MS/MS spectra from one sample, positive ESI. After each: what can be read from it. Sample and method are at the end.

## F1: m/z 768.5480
{(95.085,3) / (120.966,53) / (145.998,5) C2H6NNaO3P+ / (164.008,87) C2H8NNaO4P+ / (184.073,100) / (265.252,5) C18H33O+ / (341.305,5) C21H41O3+ / (441.238,9) C21H39NaO6P+ / (443.253,4) / (461.264,4) / (605.550,100) / (627.532,97) C39H72NaO4+ / (645.542,4) / (725.509,16) C39H75NaO8P+ (C2H5N lost) / (768.551,4) C41H80NNaO8P+ (precursor)}
What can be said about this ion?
Ion formula C41H80NNaO8P+; adduct and structure open. Likely class: Glycerophospholipids. RT = 60.2 min

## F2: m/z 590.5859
{(236.238,8) C16H30N+ / (238.253,13) C16H32N+ / (250.253,100) C17H32N+ / (264.269,12) C18H34N+ / (268.263,20) C17H34NO+}
What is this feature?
Ion formula C39H76NO2+; adduct and structure open. Likely class: Sphingolipids. RT = 63.3 min

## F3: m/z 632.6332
{(252.269,12) C17H34N+ / (264.269,100) C18H34N+ / (282.279,21) C18H36NO+ / (632.635,3) C42H82NO2+ (precursor)}
Best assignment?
ceramide; Cer 18:1;O2/24:0; C42H83NO3; [M+H-H2O]+. RT = 63.9 min

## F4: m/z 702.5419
{(93.070,5) C7H9+ / (95.085,14) C7H11+ / (97.101,10) C7H13+ / (107.085,6) C8H11+ / (109.101,9) C8H13+ / (111.117,4) C8H15+ / (121.101,13) C9H13+ / (123.117,4) C9H15+ / (135.117,13) C10H15+ / (149.132,7) C11H17+ / (184.073,5) C5H15NO4P+ / (247.242,3) / (265.252,5) C18H33O+ / (266.284,30) C18H36N+ / (292.300,3) / (294.315,6) C20H40N+ / (311.258,17) C19H35O3+ / (313.274,13) C19H37O3+ / (339.289,100) C21H39O3+ / (364.261,16) C18H39NO4P+}
Which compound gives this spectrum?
Likely formula C39H76NO7P ([M+H]+, ion C39H77NO7P+). Likely class: Glycerophospholipids. RT = 59.8 min

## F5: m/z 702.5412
{(95.085,4) C7H11+ / (109.101,3) / (121.101,4) / (135.117,4) / (184.074,13) C5H15NO4P+ / (265.253,4) / (266.285,11) C18H36N+ / (313.274,24) C19H37O3+ / (314.278,4) / (339.290,100) C21H39O3+ / (340.293,20) / (364.262,17) / (390.277,4)}
What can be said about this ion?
[M+H]+ of PE O-34:2, C39H76NO7P. RT = 58.7 min

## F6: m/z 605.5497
{(93.070,4) C7H9+ / (95.085,33) C7H11+ / (96.089,1) / (97.101,17) C7H13+ / (107.085,4) C8H11+ / (109.101,23) C8H13+ / (111.081,1) / (111.117,11) C8H15+ / (121.101,15) C9H13+ / (123.117,13) C9H15+ / (125.132,2) C9H17+ / (135.117,15) C10H15+ / (137.133,6) C10H17+ / (139.112,1) / (149.133,8) C11H17+ / (151.148,4) C11H19+ / (153.127,3) C10H17O+ / (163.148,3) C12H19+ / (165.164,3) C12H21+ / (177.164,1) C13H21+ / (179.180,1) C13H23+ / (191.180,1) / (247.242,8) C18H31+ / (249.258,2) C18H33+ / (265.253,19) C18H33O+ / (266.256,2) / (267.268,8) C18H35O+ / (605.551,100) C39H73O4+ (precursor)}
What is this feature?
Ion formula C39H73O4+; adduct and structure open. Likely class: Glycerolipids. RT = 60.0 min

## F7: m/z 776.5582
{(91.054,7) C7H7+ / (93.070,6) C7H9+ / (95.085,5) C7H11+ / (105.070,6) C8H9+ / (107.085,5) C8H11+ / (117.070,4) C9H9+ / (119.085,6) C9H11+ / (121.101,4) C9H13+ / (131.085,6) C10H11+ / (133.101,5) C10H13+ / (145.101,4) C11H13+ / (147.117,3) / (159.117,3) / (184.073,23) C5H15NO4P+ / (185.077,4) / (294.315,15) C20H40N+ / (385.274,100) C25H37O3+ / (392.292,25) C20H43NO4P+}
Identity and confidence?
Ion formula C45H79NO7P+; adduct and structure open. Likely class: Glycerophospholipids. RT = 58.9 min

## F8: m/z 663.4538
{(439.204,15) C26H32O4P+ / (440.208,4) / (495.267,100) C30H40O4P+ / (496.270,28) / (551.330,86) C34H48O4P+ / (552.333,27) / (607.393,27) C38H56O4P+ (C4H8 lost) / (608.396,10)}
What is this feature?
[M+H]+ of Tris(2,4-di-tert-butylphenyl)phosphate (C42H63O4P); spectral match. CC(C)(C)c1cc(C(C)(C)C)ccc1OP(=O)(Oc1ccc(C(C)(C)C)cc1C(C)(C)C)Oc1ccc(C(C)(C)C)cc1C(C)(C)C. Compound class: Organic acids and derivatives / Organic phosphoric acids and derivatives. RT = 59.2 min

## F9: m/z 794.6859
{(184.074,14) C9H12O4+• / (252.269,15) C17H34N+ / (264.269,100) C18H34N+ / (265.272,17) / (282.280,15) C18H36NO+ / (368.390,3) / (616.641,5) C42H82NO+}
Best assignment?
Likely formula C48H93NO8 ([M+H-H2O]+, ion C48H92NO7+). Likely class: Sphingolipids. RT = 63.8 min

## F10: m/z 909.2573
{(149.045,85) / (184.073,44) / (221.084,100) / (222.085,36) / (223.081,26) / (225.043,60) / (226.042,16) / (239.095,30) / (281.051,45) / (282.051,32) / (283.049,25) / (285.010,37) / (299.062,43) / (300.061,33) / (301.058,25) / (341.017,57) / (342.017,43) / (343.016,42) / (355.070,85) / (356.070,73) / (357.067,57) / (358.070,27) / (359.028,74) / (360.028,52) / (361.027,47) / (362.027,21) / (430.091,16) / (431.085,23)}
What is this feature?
No annotation. RT = 66.7 min

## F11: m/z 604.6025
{(252.269,13) C17H34N+ / (264.269,100) C18H34N+ / (282.279,21) C18H36NO+}
Identity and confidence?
Level 3: Cer 18:1;O2/22:0 | C40H79NO3 | [M+H-H2O]+. RT = 64.1 min

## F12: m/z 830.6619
{(95.085,4) C7H11+ / (125.000,5) C2H6O4P+ / (184.073,100) C5H15NO4P+ / (185.077,13) / (186.078,6) / (265.253,4) C18H33O+ / (689.643,65) C45H85O4+}
Best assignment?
Ion formula C47H93NO8P+; adduct and structure open. Likely class: Glycerophospholipids. RT = 67.3 min

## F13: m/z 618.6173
{(250.254,8) C17H32N+ / (252.269,13) C17H34N+ / (264.269,100) C18H34N+ / (265.272,10) / (278.285,5) C19H36N+ / (282.280,22) C18H36NO+}
Annotation?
Head-group and chain ions give ceramide: Cer 18:1;O2/23:0, C41H81NO3, [M+H-H2O]+. RT = 65.1 min

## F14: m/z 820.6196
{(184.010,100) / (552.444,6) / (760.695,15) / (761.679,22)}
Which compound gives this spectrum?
No annotation. RT = 61.2 min

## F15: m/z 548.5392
{(252.269,13) C17H34N+ / (264.268,100) C18H34N+ / (282.279,20) C18H36NO+}
Which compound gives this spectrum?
Fragments are those of a ceramide. Mass fits Cer 18:1;O2/18:0, C36H71NO3, as [M+H-H2O]+. RT = 59.4 min

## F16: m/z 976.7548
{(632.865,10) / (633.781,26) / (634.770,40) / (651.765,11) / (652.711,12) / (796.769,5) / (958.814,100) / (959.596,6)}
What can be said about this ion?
Unassigned. RT = 62.8 min

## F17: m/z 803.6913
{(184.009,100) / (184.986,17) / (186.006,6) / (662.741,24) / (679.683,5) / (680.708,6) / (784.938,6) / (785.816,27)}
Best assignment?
Unassigned. RT = 67.6 min

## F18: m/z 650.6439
{(121.101,5) C9H13+ / (131.100,4) / (132.032,5) / (252.269,9) C17H34N+ / (264.269,100) C18H34N+ / (272.087,4) / (282.279,43) C18H36NO+ / (300.291,9) C18H38NO2+ / (368.390,8) C24H50NO+ / (398.390,5) / (583.662,4) / (614.617,5) / (629.193,4) / (632.629,35)}
Identity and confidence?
Level 3: Cer 18:1;O2/24:0 | C42H83NO3 | [M+H]+. RT = 65.8 min

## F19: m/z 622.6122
{(238.253,11) C16H32N+ / (256.263,23) C16H34NO+ / (264.268,3) / (266.284,6) C18H36N+ / (274.274,5) C16H36NO2+ / (282.279,3) / (284.295,12) C18H38NO+ / (300.290,4) C18H38NO2+ / (586.592,7) C40H76NO+ (2 H2O lost) / (604.602,100) C40H78NO2+ (H2O lost) / (622.607,12) C40H80NO3+ (precursor)}
Annotation?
Likely formula C40H79NO3 ([M+H]+, ion C40H80NO3+). Likely class: Sphingolipids. RT = 63.1 min

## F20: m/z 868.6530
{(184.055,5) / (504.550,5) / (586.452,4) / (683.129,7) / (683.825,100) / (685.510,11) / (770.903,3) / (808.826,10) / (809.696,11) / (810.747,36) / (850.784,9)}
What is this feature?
No annotation. RT = 58.4 min

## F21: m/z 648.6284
{(95.085,4) / (97.101,6) C7H13+ / (109.101,6) C8H13+ / (252.268,15) C17H34N+ / (264.268,100) C18H34N+ / (282.279,27) C18H36NO+ / (630.617,9) C42H80NO2+ (H2O lost)}
Annotation?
[M+H]+ of Cer 18:1;O2/24:1, C42H81NO3 (rule-based lipid annotation). RT = 64.1 min

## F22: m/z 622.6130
{(121.062,3) / (146.944,4) / (154.952,4) / (252.268,10) C17H34N+ / (264.268,100) C18H34N+ / (282.278,19) C18H36NO+ / (284.929,3) / (326.798,4) / (604.652,9)}
Best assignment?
Fragments are those of a ceramide. Mass fits Cer 18:1;O2/22:0, C40H79NO3, as [M+H]+. RT = 64.1 min

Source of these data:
Source: Homo sapiens
Mass spectrometer: LTQ Orbitrap Velos
Preparation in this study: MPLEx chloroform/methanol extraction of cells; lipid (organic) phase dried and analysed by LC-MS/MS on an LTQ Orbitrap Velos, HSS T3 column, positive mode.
Time: 48 h
Treatment: icMERS-CoV infection
Method: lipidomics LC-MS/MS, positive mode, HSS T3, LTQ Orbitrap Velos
Material: primary lung fibroblasts
Title: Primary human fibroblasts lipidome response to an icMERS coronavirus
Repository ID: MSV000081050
